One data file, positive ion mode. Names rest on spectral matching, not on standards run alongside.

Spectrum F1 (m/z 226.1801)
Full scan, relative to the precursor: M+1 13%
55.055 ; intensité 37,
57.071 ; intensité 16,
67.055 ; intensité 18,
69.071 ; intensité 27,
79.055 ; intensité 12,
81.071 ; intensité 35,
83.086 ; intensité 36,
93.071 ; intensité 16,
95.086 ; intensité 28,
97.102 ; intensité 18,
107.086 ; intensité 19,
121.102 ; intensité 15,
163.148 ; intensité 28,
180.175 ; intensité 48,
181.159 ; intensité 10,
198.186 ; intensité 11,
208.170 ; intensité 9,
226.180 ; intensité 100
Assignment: The ion is C13H24NO2+. tR 31 s. CE 40.
Fragment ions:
- 55.055: C4H7+
- 57.071: C4H9+
- 67.055: C5H7+
- 69.071: C5H9+
- 79.055: C6H7+
- 81.071: C6H9+
- 83.086: C6H11+
- 93.071: C7H9+
- 95.086: C7H11+
- 97.102: C7H13+
- 107.086: C8H11+
- 121.102: C9H13+
- 163.148: C12H19+ (loss of CH5NO2)
- 180.175: C12H22N+ (loss of CH2O2)
- 181.159: C12H21O+ (loss of CH3NO)
- 198.186: C12H24NO+ (loss of CO)
- 226.180: precursor

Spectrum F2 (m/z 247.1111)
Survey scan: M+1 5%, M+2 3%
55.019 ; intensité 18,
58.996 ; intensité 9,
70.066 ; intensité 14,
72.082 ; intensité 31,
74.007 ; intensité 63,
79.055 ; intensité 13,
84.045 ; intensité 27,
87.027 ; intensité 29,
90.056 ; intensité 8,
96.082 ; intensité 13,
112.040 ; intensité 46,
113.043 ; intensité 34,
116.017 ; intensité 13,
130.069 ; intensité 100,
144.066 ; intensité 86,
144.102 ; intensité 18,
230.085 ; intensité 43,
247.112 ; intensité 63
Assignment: Ion C10H19N2O3S+, likely [M+H]+ of C10H18N2O3S; structure open. tR 31 s. CE 40.
Fragment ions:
- 55.019: C3H3O+
- 58.996: C2H3S+
- 70.066: C4H8N+
- 72.082: C4H10N+
- 74.007: C2H4NS+
- 79.055: C6H7+
- 84.045: C4H6NO+
- 87.027: C4H7S+
- 90.056: C3H8NO2+
- 96.082: C6H10N+
- 112.040: C5H6NO2+
- 113.043: C6H9S+
- 116.017: C4H6NOS+
- 130.069: C6H12NS+
- 144.066: C6H10NO3+
- 144.102: C7H14NO2+
- 230.085: C10H16NO3S+ (loss of NH3)
- 247.112: precursor

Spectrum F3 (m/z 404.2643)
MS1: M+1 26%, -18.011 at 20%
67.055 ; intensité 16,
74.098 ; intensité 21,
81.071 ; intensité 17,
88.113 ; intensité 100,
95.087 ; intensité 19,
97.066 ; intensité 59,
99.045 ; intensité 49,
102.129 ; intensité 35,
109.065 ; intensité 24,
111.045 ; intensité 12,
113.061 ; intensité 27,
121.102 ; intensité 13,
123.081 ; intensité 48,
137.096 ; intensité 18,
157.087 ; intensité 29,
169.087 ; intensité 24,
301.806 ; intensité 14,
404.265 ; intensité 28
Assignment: The ion is C20H38NO7+. tR 32 s. CE 40.
Fragment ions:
- 67.055: C5H7+
- 81.071: C6H9+
- 95.087: C7H11+
- 97.066: C6H9O+
- 99.045: C5H7O2+
- 109.065: C7H9O+
- 111.045: C6H7O2+
- 113.061: C6H9O2+
- 121.102: C9H13+
- 123.081: C8H11O+
- 137.096: C9H13O+
- 157.087: C8H13O3+
- 169.087: C9H13O3+
- 404.265: precursor

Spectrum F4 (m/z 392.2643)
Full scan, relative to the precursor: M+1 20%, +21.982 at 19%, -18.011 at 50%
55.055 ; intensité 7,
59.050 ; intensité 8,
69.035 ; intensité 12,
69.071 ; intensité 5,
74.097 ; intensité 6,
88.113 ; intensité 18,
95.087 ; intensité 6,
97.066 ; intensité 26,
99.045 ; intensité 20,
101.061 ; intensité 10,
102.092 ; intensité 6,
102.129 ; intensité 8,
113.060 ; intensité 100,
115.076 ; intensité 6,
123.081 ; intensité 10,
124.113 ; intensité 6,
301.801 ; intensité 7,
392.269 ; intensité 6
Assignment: The ion is C19H38NO7+. tR 32 s. CE 40.
Fragment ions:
- 55.055: C4H7+
- 59.050: C3H7O+
- 69.035: C4H5O+
- 69.071: C5H9+
- 95.087: C7H11+
- 97.066: C6H9O+
- 99.045: C5H7O2+
- 101.061: C5H9O2+
- 113.060: C6H9O2+
- 115.076: C6H11O2+
- 123.081: C8H11O+
- 392.269: precursor
Candidates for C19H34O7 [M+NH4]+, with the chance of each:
- C=C(C)C(=O)OCCOCCOCCOCCOC(=O)CCCCCC: 0.07
- C#CCOCCOCCOCCOCCOCCCC(=O)OC(C)(C)C: 0.04
- other: 0.89

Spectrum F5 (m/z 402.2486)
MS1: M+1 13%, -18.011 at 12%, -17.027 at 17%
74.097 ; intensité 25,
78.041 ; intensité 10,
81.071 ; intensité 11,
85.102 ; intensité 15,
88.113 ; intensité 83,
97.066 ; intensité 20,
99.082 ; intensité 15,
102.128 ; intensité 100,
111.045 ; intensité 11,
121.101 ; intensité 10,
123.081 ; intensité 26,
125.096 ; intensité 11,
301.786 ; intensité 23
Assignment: Level 4: C20H36NO7+. tR 32 s. CE 40.
Fragment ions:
- 81.071: C6H9+
- 85.102: C6H13+
- 97.066: C6H9O+
- 99.082: C6H11O+
- 111.045: C6H7O2+
- 121.101: C9H13+
- 123.081: C8H11O+
- 125.096: C8H13O+

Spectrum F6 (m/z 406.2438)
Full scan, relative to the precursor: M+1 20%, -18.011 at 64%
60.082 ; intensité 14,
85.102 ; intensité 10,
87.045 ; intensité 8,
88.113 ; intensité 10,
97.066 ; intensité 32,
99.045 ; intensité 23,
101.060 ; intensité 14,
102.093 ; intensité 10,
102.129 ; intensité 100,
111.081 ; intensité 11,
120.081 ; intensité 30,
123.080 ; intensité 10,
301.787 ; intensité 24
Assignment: Tentative composition C19H36NO8+. tR 33 s. CE 40.
Fragment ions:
- 85.102: C6H13+
- 87.045: C4H7O2+
- 97.066: C6H9O+
- 99.045: C5H7O2+
- 101.060: C5H9O2+
- 111.081: C7H11O+
- 123.080: C8H11O+

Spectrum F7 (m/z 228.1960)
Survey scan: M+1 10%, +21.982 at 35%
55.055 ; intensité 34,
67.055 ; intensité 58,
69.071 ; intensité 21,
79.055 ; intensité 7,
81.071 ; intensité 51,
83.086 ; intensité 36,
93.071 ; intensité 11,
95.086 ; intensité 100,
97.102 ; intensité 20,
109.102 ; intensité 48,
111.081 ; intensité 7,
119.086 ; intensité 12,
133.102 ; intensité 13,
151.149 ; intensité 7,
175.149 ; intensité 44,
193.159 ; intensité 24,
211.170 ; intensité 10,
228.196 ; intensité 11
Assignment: The ion is C13H26NO2+. tR 33 s. CE 40.
Fragment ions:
- 55.055: C4H7+
- 67.055: C5H7+
- 69.071: C5H9+
- 79.055: C6H7+
- 81.071: C6H9+
- 83.086: C6H11+
- 93.071: C7H9+
- 95.086: C7H11+
- 97.102: C7H13+
- 109.102: C8H13+
- 111.081: C7H11O+
- 119.086: C9H11+
- 133.102: C10H13+ (loss of C3H13NO2)
- 151.149: C11H19+ (loss of C2H7NO2)
- 175.149: C13H19+ (loss of 2 H2O + NH3)
- 193.159: C13H21O+ (loss of H2O + NH3)
- 228.196: precursor

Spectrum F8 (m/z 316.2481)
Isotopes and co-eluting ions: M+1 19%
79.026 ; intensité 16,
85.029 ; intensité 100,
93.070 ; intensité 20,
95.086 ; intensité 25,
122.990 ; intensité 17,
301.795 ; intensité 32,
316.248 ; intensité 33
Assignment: The ion is C17H34NO4+. tR 34 s. CE 40.
Fragment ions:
- 85.029: C4H5O2+
- 93.070: C7H9+
- 95.086: C7H11+
- 316.248: precursor

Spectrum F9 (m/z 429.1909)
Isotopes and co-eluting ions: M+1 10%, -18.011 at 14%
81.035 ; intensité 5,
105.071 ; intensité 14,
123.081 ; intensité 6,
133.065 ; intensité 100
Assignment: Tentative composition C24H29O7+. tR 36 s. CE 40.
Fragment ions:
- 81.035: C5H5O+
- 105.071: C8H9+
- 123.081: C8H11O+
- 133.065: C9H9O+

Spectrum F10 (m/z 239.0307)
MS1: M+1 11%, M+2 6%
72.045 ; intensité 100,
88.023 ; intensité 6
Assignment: Level 4: C10H10N2OS2 | [M+H]+. tR 39 s. CE 40.
Fragment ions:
- 72.045: C3H6NO+
- 88.023: C3H6NS+

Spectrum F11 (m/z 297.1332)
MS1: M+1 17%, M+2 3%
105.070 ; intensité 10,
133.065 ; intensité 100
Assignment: The ion is C15H21O6+. tR 39 s. CE 40.
Fragment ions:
- 105.070: C8H9+
- 133.065: C9H9O+

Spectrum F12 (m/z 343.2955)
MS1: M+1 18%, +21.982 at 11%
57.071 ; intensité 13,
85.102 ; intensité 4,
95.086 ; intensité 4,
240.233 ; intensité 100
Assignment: [M]+, C19H39N2O3, CCCCCCCCCCCC(=O)NCCC[N+](C)(C)CC(=O)O, Lauramidopropyl betaine [level 2] Chain, branch and double-bond positions are not determined. tR 40 s. CE 40.
Fragment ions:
- 57.071: C4H9+
- 85.102: C6H13+
- 95.086: C7H11+

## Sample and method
Sample origin: Homo sapiens; Rickettsia parkeri
Mass spectrometer: Thermo Q Exactive HF hybrid Orbitrap
Treatment: Rickettsia parkeri infection
Strain: A549
Material: A549 cells
Time: 4 days
Study: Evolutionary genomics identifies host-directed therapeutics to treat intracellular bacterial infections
